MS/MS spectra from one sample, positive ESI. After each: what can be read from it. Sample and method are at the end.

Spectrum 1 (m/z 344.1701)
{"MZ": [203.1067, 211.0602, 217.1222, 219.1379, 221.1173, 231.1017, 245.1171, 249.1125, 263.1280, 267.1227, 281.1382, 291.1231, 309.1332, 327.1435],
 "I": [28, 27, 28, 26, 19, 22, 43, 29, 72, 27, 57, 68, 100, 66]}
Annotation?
Likely formula C16H22O7 ([M+NH4]+, ion C16H26NO7+). Retention 5.4 min.
Peak assignments: 203.1067 C13H15O2+ | 211.0602 C10H11O5+ | 217.1222 C14H17O2+ | 219.1379 C14H19O2+ | 221.1173 C13H17O3+ | 231.1017 C14H15O3+ | 245.1171 C15H17O3+ (loss of CH9NO4) | 249.1125 C14H17O4+ (loss of C2H9NO3) | 263.1280 C15H19O4+ (loss of CH7NO3) | 267.1227 C14H19O5+ (loss of C2H7NO2) | 291.1231 C16H19O5+ (loss of 2 H2O + NH3) | 309.1332 C16H21O6+ (loss of H2O + NH3)

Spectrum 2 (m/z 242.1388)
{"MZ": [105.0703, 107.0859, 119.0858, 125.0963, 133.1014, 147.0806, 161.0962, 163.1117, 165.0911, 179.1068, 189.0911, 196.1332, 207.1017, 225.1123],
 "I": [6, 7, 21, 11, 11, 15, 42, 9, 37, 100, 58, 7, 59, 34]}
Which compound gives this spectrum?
Likely formula C12H16O4 ([M+NH4]+, ion C12H20NO4+). Retention 5.5 min.
Peak assignments: 105.0703 C8H9+ | 107.0859 C8H11+ | 119.0858 C9H11+ | 125.0963 C8H13O+ | 147.0806 C10H11O+ (loss of C2H9NO3) | 161.0962 C11H13O+ (loss of CH7NO3) | 163.1117 C11H15O+ (loss of CH5NO3) | 165.0911 C10H13O2+ (loss of C2H7NO2) | 179.1068 C11H15O2+ (loss of CH5NO2) | 189.0911 C12H13O2+ (loss of 2 H2O + NH3) | 196.1332 C11H18NO2+ (loss of CH2O2) | 207.1017 C12H15O3+ (loss of H2O + NH3) | 225.1123 C12H17O4+ (loss of NH3)

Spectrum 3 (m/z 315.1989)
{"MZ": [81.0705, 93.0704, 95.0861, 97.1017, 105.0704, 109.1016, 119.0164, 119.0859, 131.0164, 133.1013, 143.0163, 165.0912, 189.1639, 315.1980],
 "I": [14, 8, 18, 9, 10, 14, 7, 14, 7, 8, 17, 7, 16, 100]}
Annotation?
No confident match or formula. Retention 6.1 min.

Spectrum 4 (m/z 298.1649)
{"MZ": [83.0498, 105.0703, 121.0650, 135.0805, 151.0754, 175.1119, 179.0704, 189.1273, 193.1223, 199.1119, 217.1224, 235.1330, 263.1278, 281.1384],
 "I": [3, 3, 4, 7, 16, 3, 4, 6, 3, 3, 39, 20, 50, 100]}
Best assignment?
Likely formula C15H20O5 ([M+NH4]+, ion C15H24NO5+). Retention 6.3 min.
Peak assignments: 121.0650 C8H9O+ | 135.0805 C9H11O+ | 151.0754 C9H11O2+ | 189.1273 C13H17O+ | 217.1224 C14H17O2+ (loss of CH7NO3) | 235.1330 C14H19O3+ (loss of CH5NO2) | 263.1278 C15H19O4+ (loss of H2O + NH3) | 281.1384 C15H21O5+ (loss of NH3)

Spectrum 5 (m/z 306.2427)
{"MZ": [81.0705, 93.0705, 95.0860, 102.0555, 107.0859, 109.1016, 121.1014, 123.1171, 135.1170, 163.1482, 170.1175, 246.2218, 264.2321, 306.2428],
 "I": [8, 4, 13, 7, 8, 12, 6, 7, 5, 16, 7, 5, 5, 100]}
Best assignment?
Ion formula C19H32NO2+; adduct and structure open. Retention 6.6 min.
Peak assignments: 81.0705 C6H9+ | 93.0705 C7H9+ | 95.0860 C7H11+ | 102.0555 C4H8NO2+ | 107.0859 C8H11+ | 109.1016 C8H13+ | 121.1014 C9H13+ | 123.1171 C9H15+ | 135.1170 C10H15+ | 163.1482 C12H19+ | 170.1175 C9H16NO2+ | 246.2218 C17H28N+ (loss of C2H4O2) | 264.2321 C17H30NO+ (loss of C2H2O) | 306.2428 C19H32NO2+ precursor

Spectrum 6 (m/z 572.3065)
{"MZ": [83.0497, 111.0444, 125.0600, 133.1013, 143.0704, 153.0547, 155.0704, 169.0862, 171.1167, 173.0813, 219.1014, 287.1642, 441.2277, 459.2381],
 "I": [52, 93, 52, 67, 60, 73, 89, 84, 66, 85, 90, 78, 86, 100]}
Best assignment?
Ion formula C28H46NO11+; adduct and structure open. Retention 6.6 min.
Peak assignments: 83.0497 C5H7O+ | 111.0444 C6H7O2+ | 125.0600 C7H9O2+ | 143.0704 C7H11O3+ | 153.0547 C8H9O3+ | 155.0704 C8H11O3+ | 169.0862 C9H13O3+ | 171.1167 C13H15+ | 173.0813 C8H13O4+ | 219.1014 C13H15O3+ | 287.1642 C18H23O3+ | 441.2277 C26H33O6+ | 459.2381 C26H35O7+

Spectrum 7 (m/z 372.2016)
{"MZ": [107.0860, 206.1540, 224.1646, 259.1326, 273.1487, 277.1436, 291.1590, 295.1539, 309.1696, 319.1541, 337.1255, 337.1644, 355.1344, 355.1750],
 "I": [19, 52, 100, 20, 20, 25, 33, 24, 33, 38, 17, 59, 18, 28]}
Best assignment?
Ion formula C18H30NO7+; adduct and structure open. Retention 6.9 min.
Peak assignments: 107.0860 C8H11+ | 206.1540 C13H20NO+ | 224.1646 C13H22NO2+ | 273.1487 C17H21O3+ (loss of CH9NO4) | 277.1436 C16H21O4+ (loss of C2H9NO3) | 309.1696 C17H25O5+ (loss of CH5NO2) | 319.1541 C18H23O5+ (loss of 2 H2O + NH3)

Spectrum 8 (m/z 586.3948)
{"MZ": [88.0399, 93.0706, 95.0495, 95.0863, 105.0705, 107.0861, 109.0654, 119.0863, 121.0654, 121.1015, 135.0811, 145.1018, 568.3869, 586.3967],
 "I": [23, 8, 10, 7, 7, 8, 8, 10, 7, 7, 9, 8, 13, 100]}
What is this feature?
Tentative composition C31H56NO9+. Retention 6.9 min.
Peak assignments: 88.0399 C3H6NO2+ | 93.0706 C7H9+ | 95.0495 C6H7O+ | 95.0863 C7H11+ | 105.0705 C8H9+ | 107.0861 C8H11+ | 109.0654 C7H9O+ | 119.0863 C9H11+ | 121.0654 C8H9O+ | 121.1015 C9H13+ | 135.0811 C9H11O+ | 568.3869 C31H54NO8+ (loss of H2O) | 586.3967 C31H56NO9+ precursor

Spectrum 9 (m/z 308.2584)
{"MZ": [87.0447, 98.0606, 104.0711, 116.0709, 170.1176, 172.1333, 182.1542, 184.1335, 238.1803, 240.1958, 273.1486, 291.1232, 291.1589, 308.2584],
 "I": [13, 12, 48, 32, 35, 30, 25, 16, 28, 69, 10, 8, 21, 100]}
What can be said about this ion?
Ion formula C19H34NO2+; adduct and structure open. Retention 7.0 min.
Peak assignments: 87.0447 C4H7O2+ | 98.0606 C5H8NO+ | 104.0711 C4H10NO2+ | 116.0709 C5H10NO2+ | 170.1176 C9H16NO2+ | 172.1333 C9H18NO2+ | 182.1542 C11H20NO+ | 184.1335 C10H18NO2+ | 238.1803 C14H24NO2+ (loss of C5H10) | 240.1958 C14H26NO2+ (loss of C5H8) | 308.2584 C19H34NO2+ precursor

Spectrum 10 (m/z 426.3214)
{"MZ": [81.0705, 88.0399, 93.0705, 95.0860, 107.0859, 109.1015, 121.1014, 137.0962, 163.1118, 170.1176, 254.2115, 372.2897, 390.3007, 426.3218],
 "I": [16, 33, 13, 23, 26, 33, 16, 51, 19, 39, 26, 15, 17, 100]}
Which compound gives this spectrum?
Ion formula C24H44NO5+; adduct and structure open. Retention 7.1 min.
Peak assignments: 81.0705 C6H9+ | 88.0399 C3H6NO2+ | 93.0705 C7H9+ | 95.0860 C7H11+ | 107.0859 C8H11+ | 109.1015 C8H13+ | 121.1014 C9H13+ | 137.0962 C9H13O+ | 163.1118 C11H15O+ | 170.1176 C9H16NO2+ | 254.2115 C15H28NO2+ | 372.2897 C24H38NO2+ (loss of 3 H2O) | 390.3007 C24H40NO3+ (loss of 2 H2O) | 426.3218 C24H44NO5+ precursor

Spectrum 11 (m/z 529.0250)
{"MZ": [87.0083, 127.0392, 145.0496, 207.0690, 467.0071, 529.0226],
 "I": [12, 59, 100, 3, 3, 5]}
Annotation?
Formula only (level 4): ion C23H13O15+; adduct uncertain. Retention 7.3 min.
Peak assignments: 87.0083 C3H3O3+ | 529.0226 C23H13O15+ precursor

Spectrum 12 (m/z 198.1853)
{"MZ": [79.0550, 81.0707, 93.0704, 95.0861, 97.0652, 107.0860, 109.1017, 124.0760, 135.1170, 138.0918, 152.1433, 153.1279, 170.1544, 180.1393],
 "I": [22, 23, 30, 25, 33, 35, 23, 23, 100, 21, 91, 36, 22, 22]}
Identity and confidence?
Likely formula C12H23NO ([M+H]+, ion C12H24NO+). Retention 7.4 min.
Peak assignments: 79.0550 C6H7+ | 81.0707 C6H9+ | 93.0704 C7H9+ | 95.0861 C7H11+ | 97.0652 C6H9O+ | 107.0860 C8H11+ (loss of C4H13NO) | 109.1017 C8H13+ (loss of C4H11NO) | 135.1170 C10H15+ (loss of C2H9NO) | 152.1433 C10H18N+ (loss of C2H6O) | 153.1279 C10H17O+ (loss of C2H7N) | 170.1544 C10H20NO+ (loss of C2H4)

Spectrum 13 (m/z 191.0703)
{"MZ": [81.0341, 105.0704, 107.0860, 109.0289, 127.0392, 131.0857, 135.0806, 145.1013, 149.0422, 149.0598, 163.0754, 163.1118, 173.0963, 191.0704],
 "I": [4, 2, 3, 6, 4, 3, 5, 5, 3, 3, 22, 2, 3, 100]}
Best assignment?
Tentative composition C11H11O3+. Retention 7.5 min.
Peak assignments: 81.0341 C5H5O+ | 105.0704 C8H9+ (loss of C3H2O3) | 107.0860 C8H11+ (loss of C3O3) | 109.0289 C6H5O2+ (loss of C5H6O) | 127.0392 C6H7O3+ (loss of C5H4) | 135.0806 C9H11O+ (loss of C2O2) | 149.0598 C9H9O2+ (loss of C2H2O) | 163.0754 C10H11O2+ (loss of CO) | 191.0704 C11H11O3+ precursor

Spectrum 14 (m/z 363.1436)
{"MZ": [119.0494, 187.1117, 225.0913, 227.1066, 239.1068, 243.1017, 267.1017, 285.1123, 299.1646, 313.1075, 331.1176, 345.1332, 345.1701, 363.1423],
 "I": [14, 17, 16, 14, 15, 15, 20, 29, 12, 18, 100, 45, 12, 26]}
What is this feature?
Likely formula C19H22O7 ([M+H]+, ion C19H23O7+). Retention 7.8 min.
Peak assignments: 119.0494 C8H7O+ | 187.1117 C13H15O+ | 225.0913 C15H13O2+ | 227.1066 C15H15O2+ | 239.1068 C16H15O2+ | 243.1017 C15H15O3+ | 267.1017 C17H15O3+ (loss of C2H8O4) | 285.1123 C17H17O4+ (loss of C2H6O3) | 313.1075 C18H17O5+ (loss of CH6O2) | 331.1176 C18H19O6+ (loss of CH4O) | 363.1423 C19H23O7+ precursor

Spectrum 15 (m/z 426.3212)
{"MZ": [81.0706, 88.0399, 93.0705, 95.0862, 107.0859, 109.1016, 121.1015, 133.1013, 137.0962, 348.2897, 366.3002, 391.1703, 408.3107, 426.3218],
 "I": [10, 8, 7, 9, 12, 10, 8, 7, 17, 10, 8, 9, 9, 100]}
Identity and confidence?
Likely formula C24H43NO5 ([M+H]+, ion C24H44NO5+). Retention 7.8 min.
Peak assignments: 81.0706 C6H9+ | 88.0399 C3H6NO2+ | 93.0705 C7H9+ | 95.0862 C7H11+ | 107.0859 C8H11+ | 109.1016 C8H13+ | 121.1015 C9H13+ | 137.0962 C9H13O+ | 348.2897 C22H38NO2+ (loss of C2H6O3) | 426.3218 C24H44NO5+ precursor

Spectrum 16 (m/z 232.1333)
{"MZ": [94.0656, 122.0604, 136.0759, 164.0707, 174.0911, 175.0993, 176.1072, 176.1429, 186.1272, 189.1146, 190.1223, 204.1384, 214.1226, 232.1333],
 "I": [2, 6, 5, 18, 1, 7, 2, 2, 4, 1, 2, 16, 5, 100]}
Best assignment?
Ion formula C14H18NO2+; adduct and structure open. Retention 8.0 min.
Peak assignments: 94.0656 C6H8N+ | 122.0604 C7H8NO+ | 136.0759 C8H10NO+ (loss of C6H8O) | 164.0707 C9H10NO2+ (loss of C5H8) | 174.0911 C11H12NO+ (loss of C3H6O) | 175.0993 C11H13NO+• | 176.1072 C11H14NO+ (loss of C3H4O) | 190.1223 C12H16NO+ (loss of C2H2O) | 204.1384 C13H18NO+ (loss of CO) | 214.1226 C14H16NO+ (loss of H2O) | 232.1333 C14H18NO2+ precursor

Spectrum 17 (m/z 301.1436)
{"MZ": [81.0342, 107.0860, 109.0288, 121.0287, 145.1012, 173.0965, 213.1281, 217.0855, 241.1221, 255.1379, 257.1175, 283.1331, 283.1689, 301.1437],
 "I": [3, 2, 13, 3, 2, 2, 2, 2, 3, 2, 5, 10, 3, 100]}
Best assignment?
Ion formula C18H21O4+; adduct and structure open. Retention 8.1 min.
Peak assignments: 81.0342 C5H5O+ | 107.0860 C8H11+ | 109.0288 C6H5O2+ | 121.0287 C7H5O2+ | 173.0965 C12H13O+ | 213.1281 C15H17O+ (loss of C3H4O3) | 255.1379 C17H19O2+ (loss of CH2O2) | 257.1175 C16H17O3+ (loss of C2H4O) | 283.1331 C18H19O3+ (loss of H2O) | 301.1437 C18H21O4+ precursor

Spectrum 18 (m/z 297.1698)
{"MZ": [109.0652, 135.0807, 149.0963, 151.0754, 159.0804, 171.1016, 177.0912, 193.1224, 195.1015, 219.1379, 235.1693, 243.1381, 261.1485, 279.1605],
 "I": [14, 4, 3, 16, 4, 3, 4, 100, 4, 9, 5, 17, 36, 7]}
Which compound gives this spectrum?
Likely formula C16H24O5 ([M+H]+, ion C16H25O5+). Retention 8.2 min.
Peak assignments: 109.0652 C7H9O+ | 151.0754 C9H11O2+ | 159.0804 C11H11O+ | 193.1224 C12H17O2+ | 195.1015 C11H15O3+ | 219.1379 C14H19O2+ (loss of C2H6O3) | 235.1693 C15H23O2+ (loss of CH2O3) | 243.1381 C16H19O2+ (loss of 3 H2O) | 261.1485 C16H21O3+ (loss of 2 H2O) | 279.1605 C16H23O4+ (loss of H2O)

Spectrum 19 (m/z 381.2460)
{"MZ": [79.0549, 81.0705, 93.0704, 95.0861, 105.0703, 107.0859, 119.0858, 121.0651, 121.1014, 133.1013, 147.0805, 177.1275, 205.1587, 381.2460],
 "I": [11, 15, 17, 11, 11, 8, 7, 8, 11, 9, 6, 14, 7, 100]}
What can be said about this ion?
Level 4: C22H37O3S+. Retention 8.2 min.
Peak assignments: 79.0549 C6H7+ | 81.0705 C6H9+ | 93.0704 C7H9+ | 95.0861 C7H11+ | 105.0703 C8H9+ | 107.0859 C8H11+ | 119.0858 C9H11+ | 121.0651 C8H9O+ | 121.1014 C9H13+ | 147.0805 C10H11O+ | 177.1275 C12H17O+ | 205.1587 C14H21O+ | 381.2460 C22H37O3S+ precursor

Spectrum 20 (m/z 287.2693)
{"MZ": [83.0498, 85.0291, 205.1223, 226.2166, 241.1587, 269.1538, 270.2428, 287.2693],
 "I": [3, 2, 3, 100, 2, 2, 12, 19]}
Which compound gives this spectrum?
Likely formula C16H34N2O2 ([M+H]+, ion C16H35N2O2+). Retention 8.3 min.
Ranked candidates for C16H34N2O2 [M+H]+: N-[2-(2-hydroxyethylamino)ethyl]dodecanamide, CCCCCCCCCCCC(=O)NCCNCCO, p=0.46 | not listed, p=0.54
Peak assignments: 226.2166 C14H28NO+ (loss of C2H7NO) | 270.2428 C16H32NO2+ (loss of NH3) | 287.2693 C16H35N2O2+ precursor

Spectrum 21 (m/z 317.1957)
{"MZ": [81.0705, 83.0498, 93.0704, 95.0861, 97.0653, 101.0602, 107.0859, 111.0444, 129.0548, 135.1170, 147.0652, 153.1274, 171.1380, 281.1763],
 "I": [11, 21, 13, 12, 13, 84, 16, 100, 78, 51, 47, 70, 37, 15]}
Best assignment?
Likely formula C16H28O6 ([M+H]+, ion C16H29O6+). Retention 8.5 min.
Peak assignments: 81.0705 C6H9+ | 83.0498 C5H7O+ | 93.0704 C7H9+ | 95.0861 C7H11+ | 97.0653 C6H9O+ | 101.0602 C5H9O2+ | 107.0859 C8H11+ | 111.0444 C6H7O2+ | 129.0548 C6H9O3+ | 135.1170 C10H15+ | 147.0652 C6H11O4+ | 153.1274 C10H17O+ | 171.1380 C10H19O2+ | 281.1763 C16H25O4+ (loss of 2 H2O)

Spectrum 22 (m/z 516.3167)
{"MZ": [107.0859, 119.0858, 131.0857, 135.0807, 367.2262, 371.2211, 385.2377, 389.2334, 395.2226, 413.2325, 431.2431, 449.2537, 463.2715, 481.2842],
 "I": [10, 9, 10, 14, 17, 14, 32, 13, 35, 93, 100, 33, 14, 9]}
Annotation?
Likely formula C26H42O9 ([M+NH4]+, ion C26H46NO9+). Retention 8.6 min.
Peak assignments: 107.0859 C8H11+ | 119.0858 C9H11+ | 131.0857 C10H11+ | 135.0807 C9H11O+ | 385.2377 C24H33O4+ | 389.2334 C23H33O5+ | 413.2325 C25H33O5+ | 431.2431 C25H35O6+ (loss of CH11NO3) | 449.2537 C25H37O7+ (loss of CH9NO2) | 463.2715 C26H39O7+ (loss of 2 H2O + NH3)

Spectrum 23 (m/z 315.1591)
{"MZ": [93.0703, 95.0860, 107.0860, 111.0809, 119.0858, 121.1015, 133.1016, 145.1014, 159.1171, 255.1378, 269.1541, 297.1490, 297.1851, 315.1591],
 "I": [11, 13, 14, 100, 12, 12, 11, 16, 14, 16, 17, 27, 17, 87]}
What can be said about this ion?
Ion formula C19H23O4+; adduct and structure open. Retention 8.7 min.
Peak assignments: 93.0703 C7H9+ | 95.0860 C7H11+ | 107.0860 C8H11+ | 111.0809 C7H11O+ | 119.0858 C9H11+ | 121.1015 C9H13+ | 159.1171 C12H15+ | 269.1541 C18H21O2+ (loss of CH2O2) | 297.1490 C19H21O3+ (loss of H2O) | 315.1591 C19H23O4+ precursor

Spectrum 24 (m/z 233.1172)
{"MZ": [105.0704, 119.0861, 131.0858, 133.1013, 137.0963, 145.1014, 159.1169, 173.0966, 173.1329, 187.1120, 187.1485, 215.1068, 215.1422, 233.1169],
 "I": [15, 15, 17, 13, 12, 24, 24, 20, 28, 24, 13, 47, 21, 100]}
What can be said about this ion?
Ion formula C14H17O3+; adduct and structure open. Retention 8.7 min.
Peak assignments: 105.0704 C8H9+ | 119.0861 C9H11+ | 131.0858 C10H11+ | 137.0963 C9H13O+ (loss of C5H4O2) | 159.1169 C12H15+ (loss of C2H2O3) | 173.0966 C12H13O+ (loss of C2H4O2) | 187.1120 C13H15O+ (loss of CH2O2) | 215.1068 C14H15O2+ (loss of H2O) | 233.1169 C14H17O3+ precursor

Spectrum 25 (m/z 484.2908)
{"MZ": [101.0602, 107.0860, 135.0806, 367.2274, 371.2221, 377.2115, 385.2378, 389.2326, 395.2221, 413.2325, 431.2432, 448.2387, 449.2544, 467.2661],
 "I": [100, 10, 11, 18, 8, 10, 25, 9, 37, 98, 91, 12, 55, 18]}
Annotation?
Likely formula C25H38O8 ([M+NH4]+, ion C25H42NO8+). Retention 8.8 min.
Peak assignments: 101.0602 C5H9O2+ | 107.0860 C8H11+ | 135.0806 C9H11O+ | 367.2274 C24H31O3+ | 371.2221 C23H31O4+ | 385.2378 C24H33O4+ (loss of CH9NO4) | 389.2326 C23H33O5+ (loss of C2H9NO3) | 395.2221 C25H31O4+ (loss of H11NO4) | 413.2325 C25H33O5+ (loss of H9NO3) | 431.2432 C25H35O6+ (loss of 2 H2O + NH3) | 449.2544 C25H37O7+ (loss of H2O + NH3) | 467.2661 C25H39O8+ (loss of NH3)

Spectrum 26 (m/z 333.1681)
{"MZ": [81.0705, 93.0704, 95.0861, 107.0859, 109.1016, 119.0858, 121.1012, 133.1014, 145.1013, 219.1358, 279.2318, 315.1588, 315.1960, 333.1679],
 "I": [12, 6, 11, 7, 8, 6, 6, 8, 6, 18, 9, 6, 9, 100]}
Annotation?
Ion formula C17H26NaO5+; adduct and structure open. Another ion of the same compound would help confirm this. Retention 8.9 min.
Peak assignments: 81.0705 C6H9+ | 93.0704 C7H9+ | 95.0861 C7H11+ | 107.0859 C8H11+ | 109.1016 C8H13+ | 119.0858 C9H11+ | 121.1012 C9H13+ | 219.1358 C12H20NaO2+ | 315.1588 C17H24NaO4+ (loss of H2O) | 333.1679 C17H26NaO5+ precursor

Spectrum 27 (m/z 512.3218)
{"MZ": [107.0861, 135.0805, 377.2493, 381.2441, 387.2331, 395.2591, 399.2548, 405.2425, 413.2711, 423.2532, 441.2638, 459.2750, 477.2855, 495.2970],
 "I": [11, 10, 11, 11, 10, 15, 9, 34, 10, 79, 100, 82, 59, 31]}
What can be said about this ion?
Ion formula C27H46NO8+; adduct and structure open. Retention 8.9 min.
Peak assignments: 107.0861 C8H11+ | 135.0805 C9H11O+ | 377.2493 C26H33O2+ | 381.2441 C25H33O3+ | 395.2591 C26H35O3+ | 399.2548 C25H35O4+ | 413.2711 C26H37O4+ (loss of CH9NO4) | 423.2532 C27H35O4+ (loss of H11NO4) | 441.2638 C27H37O5+ (loss of H9NO3) | 459.2750 C27H39O6+ (loss of 2 H2O + NH3) | 477.2855 C27H41O7+ (loss of H2O + NH3) | 495.2970 C27H43O8+ (loss of NH3)

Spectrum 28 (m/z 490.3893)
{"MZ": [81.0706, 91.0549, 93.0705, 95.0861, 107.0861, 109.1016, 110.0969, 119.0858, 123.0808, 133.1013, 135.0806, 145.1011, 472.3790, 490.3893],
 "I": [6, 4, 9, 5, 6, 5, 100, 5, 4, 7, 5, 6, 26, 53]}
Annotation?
Ion formula C30H52NO4+; adduct and structure open. Retention 8.9 min.
Peak assignments: 81.0706 C6H9+ | 91.0549 C7H7+ | 93.0705 C7H9+ | 95.0861 C7H11+ | 107.0861 C8H11+ | 109.1016 C8H13+ | 110.0969 C7H12N+ | 119.0858 C9H11+ | 123.0808 C8H11O+ | 135.0806 C9H11O+ | 472.3790 C30H50NO3+ (loss of H2O) | 490.3893 C30H52NO4+ precursor

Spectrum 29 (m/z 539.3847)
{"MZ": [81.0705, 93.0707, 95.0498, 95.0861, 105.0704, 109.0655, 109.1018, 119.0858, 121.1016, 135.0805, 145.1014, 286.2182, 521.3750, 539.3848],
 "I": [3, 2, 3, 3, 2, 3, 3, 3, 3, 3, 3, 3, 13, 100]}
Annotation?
Tentative composition C33H51N2O4+. Retention 9.0 min.
Peak assignments: 81.0705 C6H9+ | 93.0707 C7H9+ | 95.0498 C6H7O+ | 95.0861 C7H11+ | 105.0704 C8H9+ | 109.0655 C7H9O+ | 109.1018 C8H13+ | 119.0858 C9H11+ | 121.1016 C9H13+ | 135.0805 C9H11O+ | 286.2182 C19H28NO+ | 521.3750 C33H49N2O3+ (loss of H2O) | 539.3848 C33H51N2O4+ precursor

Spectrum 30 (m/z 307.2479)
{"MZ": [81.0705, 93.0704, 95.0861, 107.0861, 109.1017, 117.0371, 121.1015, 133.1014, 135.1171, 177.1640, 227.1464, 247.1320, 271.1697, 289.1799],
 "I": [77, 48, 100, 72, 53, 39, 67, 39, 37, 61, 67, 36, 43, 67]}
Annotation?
Likely formula C16H34O5 ([M+H]+, ion C16H35O5+). Class: Organooxygen compounds. Retention 9.1 min.
Ranked candidates for C16H34O5 [M+H]+: CCCCOCC(C)OCC(C)OCC(C)OCC(C)O, p=0.09 | 2-[2-[2-(2-butoxypropoxy)propoxy]propoxy]propan-1-ol, CCCCOC(C)COC(C)COC(C)COC(C)CO, p=0.03 | not listed, p=0.88
Peak assignments: 81.0705 C6H9+ | 93.0704 C7H9+ | 95.0861 C7H11+ | 107.0861 C8H11+ | 109.1017 C8H13+ | 121.1015 C9H13+ | 135.1171 C10H15+ | 177.1640 C13H21+

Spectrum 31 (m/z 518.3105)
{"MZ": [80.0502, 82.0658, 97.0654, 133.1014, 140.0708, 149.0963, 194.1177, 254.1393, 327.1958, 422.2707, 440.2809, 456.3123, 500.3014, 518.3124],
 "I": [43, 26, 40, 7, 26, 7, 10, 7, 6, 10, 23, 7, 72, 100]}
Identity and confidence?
Ion formula C29H44NO7+; adduct and structure open. Retention 9.4 min.
Peak assignments: 80.0502 C5H6N+ | 82.0658 C5H8N+ | 97.0654 C6H9O+ | 140.0708 C7H10NO2+ | 149.0963 C10H13O+ | 194.1177 C11H16NO2+ | 254.1393 C13H20NO4+ | 327.1958 C21H27O3+ | 422.2707 C27H36NO3+ (loss of C2H8O4) | 440.2809 C27H38NO4+ (loss of C2H6O3) | 456.3123 C28H42NO4+ (loss of CH2O3) | 500.3014 C29H42NO6+ (loss of H2O) | 518.3124 C29H44NO7+ precursor

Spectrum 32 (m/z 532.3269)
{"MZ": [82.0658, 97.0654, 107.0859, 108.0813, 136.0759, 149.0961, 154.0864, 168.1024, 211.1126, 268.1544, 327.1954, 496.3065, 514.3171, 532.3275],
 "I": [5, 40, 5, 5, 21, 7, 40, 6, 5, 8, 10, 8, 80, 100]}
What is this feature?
Likely formula C30H45NO7 ([M+H]+, ion C30H46NO7+). Retention 9.5 min.
Peak assignments: 82.0658 C5H8N+ | 97.0654 C6H9O+ | 107.0859 C8H11+ | 108.0813 C7H10N+ | 136.0759 C8H10NO+ | 149.0961 C10H13O+ | 154.0864 C8H12NO2+ | 168.1024 C9H14NO2+ | 211.1126 C15H15O+ | 268.1544 C14H22NO4+ | 327.1954 C21H27O3+ | 496.3065 C30H42NO5+ (loss of 2 H2O) | 514.3171 C30H44NO6+ (loss of H2O) | 532.3275 C30H46NO7+ precursor

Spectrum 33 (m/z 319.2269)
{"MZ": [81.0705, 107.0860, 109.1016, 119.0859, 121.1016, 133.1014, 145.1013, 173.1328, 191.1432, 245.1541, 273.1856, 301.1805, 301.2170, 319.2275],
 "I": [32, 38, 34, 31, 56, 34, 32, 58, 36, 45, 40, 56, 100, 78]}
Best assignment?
Ion formula C20H31O3+; adduct and structure open. Retention 9.5 min.
Peak assignments: 81.0705 C6H9+ | 107.0860 C8H11+ | 109.1016 C8H13+ | 119.0859 C9H11+ | 121.1016 C9H13+ | 173.1328 C13H17+ | 191.1432 C13H19O+ | 245.1541 C16H21O2+ (loss of C4H10O) | 273.1856 C18H25O2+ (loss of C2H6O) | 301.2170 C20H29O2+ (loss of H2O) | 319.2275 C20H31O3+ precursor

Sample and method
Source given for the study: environmental samples
Instrument: Q Exactive
Preparation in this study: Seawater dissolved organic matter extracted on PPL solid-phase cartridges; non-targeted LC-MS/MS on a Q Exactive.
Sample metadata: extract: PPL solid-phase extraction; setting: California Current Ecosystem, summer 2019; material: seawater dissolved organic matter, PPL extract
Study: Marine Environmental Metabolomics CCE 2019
